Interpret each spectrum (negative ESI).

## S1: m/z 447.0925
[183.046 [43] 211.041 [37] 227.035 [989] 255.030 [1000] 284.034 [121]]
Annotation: Neutral formula C21H20O11 ([M-H]-); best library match Kaempferol-3-O-glucoside, SMILES O=c1c(OC2OC(CO)C(O)C(O)C2O)c(-c2ccc(O)cc2)oc2cc(O)cc(O)c12. Isomers are not excluded. Belongs to Phenylpropanoids and polyketides > Flavonoids.
Assigned peaks: 183.046 C12H7O2- | 211.041 C13H7O3- | 227.035 C13H7O4- | 284.034 C15H8O6-•

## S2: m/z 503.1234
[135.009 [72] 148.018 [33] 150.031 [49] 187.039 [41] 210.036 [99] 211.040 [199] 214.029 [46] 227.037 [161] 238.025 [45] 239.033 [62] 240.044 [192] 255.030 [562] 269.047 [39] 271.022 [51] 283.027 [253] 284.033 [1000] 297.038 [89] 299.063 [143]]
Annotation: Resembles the [M-H]- spectrum of Acetylglycitin (COc1cc2c(=O)c(-c3ccc(O)cc3)coc2cc1OC1OC(COC(C)=O)C(O)C(O)C1O, m/z 487.1246); the precursor differs by +O. So [M-H]- of C24H24O12. The link is tentative.
Assigned peaks: 211.040 C13H7O3- | 240.044 C14H8O4-• | 269.047 C15H9O5- | 284.033 C15H8O6-• | 299.063 C9H15O11-

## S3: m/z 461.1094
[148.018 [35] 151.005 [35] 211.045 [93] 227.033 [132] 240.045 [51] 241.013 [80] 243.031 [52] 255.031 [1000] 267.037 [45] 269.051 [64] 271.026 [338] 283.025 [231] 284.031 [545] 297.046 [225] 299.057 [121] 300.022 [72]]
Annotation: Likely formula C22H22O11 ([M-H]-, ion C22H21O11-). Estimated probability 0.99.
Assigned peaks: 211.045 C6H11O8- | 243.031 C13H7O5- | 267.037 C8H11O10- loss of C14H10O | 269.051 C8H13O10- loss of C14H8O | 284.031 C15H8O6-• | 297.046 C9H13O11- loss of C13H8 | 299.057 C16H11O6- loss of C6H10O5

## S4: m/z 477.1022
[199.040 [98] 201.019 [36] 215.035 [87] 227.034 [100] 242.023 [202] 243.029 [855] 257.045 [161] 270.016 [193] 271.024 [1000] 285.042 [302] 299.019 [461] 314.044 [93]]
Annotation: Level 2: Isorhamnetin-3-O-glucoside | C22H22O12 | [M-H]- | COc1cc(-c2oc3cc(O)cc(O)c3c(=O)c2OC2OC(CO)C(O)C(O)C2O)ccc1O Stereochemistry is not determined. Class: Phenylpropanoids and polyketides > Flavonoids.
Assigned peaks: 199.040 C12H7O3- | 215.035 C12H7O4- | 227.034 C13H7O4- | 243.029 C13H7O5- | 257.045 C14H9O5- | 285.042 C15H9O6- loss of C7H12O6

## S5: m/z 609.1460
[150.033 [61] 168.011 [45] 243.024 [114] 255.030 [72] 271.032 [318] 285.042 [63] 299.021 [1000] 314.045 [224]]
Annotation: Likely formula C27H30O16 ([M-H]-, ion C27H29O16-). Class: Flavonoids. Estimated probability 0.99.
Assigned peaks: 271.032 C7H11O11- | 285.042 C15H9O6-
Chance of each structure for C27H30O16 [M-H]-: isorhamnetin 3-sambubioside, COc1cc(-c2oc3cc(O)cc(O)c3c(=O)c2OC2OC(CO)C(O)C(O)C2OC2OCC(O)C(O)C2O)ccc1O 23% | COc1cc(O)c2c(=O)c(OC3OC(CO)C(O)C(O)C3OC3OCC(O)C(O)C3O)c(-c3ccc(O)c(O)c3)oc2c1 6% | COc1cc(-c2oc3cc(O)cc(O)c3c(=O)c2OC2OCC(O)C(O)C2OC2OC(CO)C(O)C(O)C2O)ccc1O 6% | not listed 65%

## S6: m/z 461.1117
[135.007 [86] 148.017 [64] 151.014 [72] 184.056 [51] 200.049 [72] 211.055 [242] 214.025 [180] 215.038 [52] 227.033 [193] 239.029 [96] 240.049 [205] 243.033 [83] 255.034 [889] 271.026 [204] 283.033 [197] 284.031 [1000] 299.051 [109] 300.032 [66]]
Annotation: Likely formula C22H22O11 ([M-H]-, ion C22H21O11-). Estimated probability 0.97.
Assigned peaks: 284.031 C15H8O6-•

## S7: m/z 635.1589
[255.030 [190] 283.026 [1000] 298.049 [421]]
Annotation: Likely formula C29H32O16 ([M-H]-, ion C29H31O16-). Class: Flavonoids. Estimated probability 0.99.
Assigned peaks: 298.049 C16H10O6-•

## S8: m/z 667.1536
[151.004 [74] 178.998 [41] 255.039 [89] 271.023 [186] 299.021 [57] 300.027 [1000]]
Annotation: Likely formula C29H32O18 ([M-H]-, ion C29H31O18-). Class: Flavonoids. Estimated probability 0.98.
Assigned peaks: 300.027 C15H8O7-•
Chance of each structure for C29H32O18 [M-H]-: CC(=O)OCC1OC(OC2C(Oc3c(-c4ccc(O)c(O)c4)oc4cc(O)cc(O)c4c3=O)OC(CO)C(O)C2O)C(O)C(O)C1O (in silico) 7% | CC(=O)OCC1OC(Oc2c(-c3ccc(O)c(O)c3)oc3cc(O)cc(O)c3c2=O)C(OC2OC(CO)C(O)C(O)C2O)C(O)C1O (in silico) 5% | not listed 88%

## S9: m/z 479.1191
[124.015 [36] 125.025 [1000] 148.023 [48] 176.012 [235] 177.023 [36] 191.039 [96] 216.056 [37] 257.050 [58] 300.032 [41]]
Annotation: Likely formula C22H24O12 ([M-H]-, ion C22H23O12-). Estimated probability 0.93.
Assigned peaks: 125.025 C6H5O3-

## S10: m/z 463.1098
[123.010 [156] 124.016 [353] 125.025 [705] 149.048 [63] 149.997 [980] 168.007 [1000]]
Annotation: Likely formula C18H24O14 ([M-H]-, ion C18H23O14-). Estimated probability 0.97.
Assigned peaks: 124.016 C6H4O3-• | 125.025 C6H5O3- | 168.007 C7H4O5-•

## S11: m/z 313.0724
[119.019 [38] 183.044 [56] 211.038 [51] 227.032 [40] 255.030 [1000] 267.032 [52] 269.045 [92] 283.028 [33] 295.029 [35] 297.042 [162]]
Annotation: Likely formula C17H14O6 ([M-H]-, ion C17H13O6-). Estimated probability 0.99.
Assigned peaks: 269.045 C15H9O5- loss of C2H4O | 297.042 C16H9O6- loss of CH4

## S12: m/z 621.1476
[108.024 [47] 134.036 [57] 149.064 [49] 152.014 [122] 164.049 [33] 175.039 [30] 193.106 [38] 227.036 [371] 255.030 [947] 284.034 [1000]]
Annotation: Likely formula C28H30O16 ([M-H]-, ion C28H29O16-). Class: Flavonoids. Estimated probability 0.95.
Assigned peaks: 227.036 C13H7O4- | 284.034 C15H8O6-•

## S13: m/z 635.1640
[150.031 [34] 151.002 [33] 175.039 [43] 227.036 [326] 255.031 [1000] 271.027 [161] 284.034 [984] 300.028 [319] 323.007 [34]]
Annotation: Likely formula C29H32O16 ([M-H]-, ion C29H31O16-). Class: Flavonoids. Estimated probability 0.95.
Assigned peaks: 175.039 C10H7O3- | 227.036 C13H7O4- | 284.034 C15H8O6-• | 300.028 C15H8O7-•
Chance of each structure for C29H32O16 [M-H]-: CC(=O)OCC1OC(Oc2c(-c3ccc(O)cc3)oc3cc(O)cc(O)c3c2=O)C(OC2OC(C)C(O)C(O)C2O)C(O)C1O (in silico) 13% | Multiflorin A, CC(=O)OCC1OC(OC2C(C)OC(Oc3c(-c4ccc(O)cc4)oc4cc(O)cc(O)c4c3=O)C(O)C2O)C(O)C(O)C1O 4% | not listed 83%

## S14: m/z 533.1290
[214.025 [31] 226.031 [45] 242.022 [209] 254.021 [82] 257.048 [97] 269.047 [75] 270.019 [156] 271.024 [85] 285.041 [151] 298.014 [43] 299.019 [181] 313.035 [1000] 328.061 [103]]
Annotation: Likely formula C25H26O13 ([M-H]-, ion C25H25O13-). Class: Flavonoids. Estimated probability 0.95.
Assigned peaks: 285.041 C15H9O6- | 313.035 C16H9O7- | 328.061 C17H12O7-•
